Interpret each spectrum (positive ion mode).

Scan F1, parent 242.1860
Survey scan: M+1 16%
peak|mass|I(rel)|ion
1|84.081|90|C5H10N+
2|85.040|29|C3H5N2O+
3|86.097|67|C5H12N+
4|96.081|30|C6H10N+
5|112.076|51|C6H10NO+
6|113.107|25|C6H13N2+
7|141.102|58|C7H13N2O+
8|197.166|32|C11H21N2O+ loss of CH3NO
9|225.160|100|C12H21N2O2+ loss of NH3
10|242.188|27|C12H24N3O2+ precursor
C12H24N3O2+; most likely C12H23N3O2 as [M+H]+. No structure assigned. Estimated probability 0.74. tR 17.5 min. Energy setting: 50.
Chance of each structure for C12H23N3O2 [M+H]+: 3-(4-aminobutyl)-6-(2-methylpropyl)piperazine-2,5-dione, CC(C)CC1NC(=O)C(CCCCN)NC1=O (34%); 3-(4-aminobutyl)-6-[(2S)-butan-2-yl]piperazine-2,5-dione, CCC(C)C1NC(=O)C(CCCCN)NC1=O (in silico) (12%); something else (54%)

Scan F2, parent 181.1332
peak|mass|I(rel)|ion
1|68.049|29|C4H6N+
2|70.065|100|C4H8N+
3|153.139|36|C9H17N2+ loss of CO
Ion formula C10H17N2O+; adduct and structure open. Estimated probability 0.99. tR 17.5 min. Energy setting: 50.

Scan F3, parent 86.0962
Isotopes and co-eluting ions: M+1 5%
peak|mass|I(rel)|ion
1|41.038|12|C3H5+ loss of C2H7N
2|42.034|2|C2H4N+ loss of C3H8
3|43.054|12|C3H7+ loss of C2H5N
4|44.049|43|C2H6N+ loss of C3H6
5|57.057|3|
6|58.065|2|C3H8N+ loss of C2H4
7|59.049|1|
8|69.033|3|
9|69.070|16|C5H9+ loss of NH3
10|86.096|100|C5H12N+ precursor
Ion formula C5H12N+; adduct and structure open. Possibly formed in the source. Estimated probability 1.00. tR 17.5 min. Energy setting: 50.

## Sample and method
Organism: Escherichia coli
Acquired on: Thermo Orbitrap Exploris 240
Strain: clinical isolate
Dose: 4x MIC
Material: culture supernatant
Time: 0 h
Title: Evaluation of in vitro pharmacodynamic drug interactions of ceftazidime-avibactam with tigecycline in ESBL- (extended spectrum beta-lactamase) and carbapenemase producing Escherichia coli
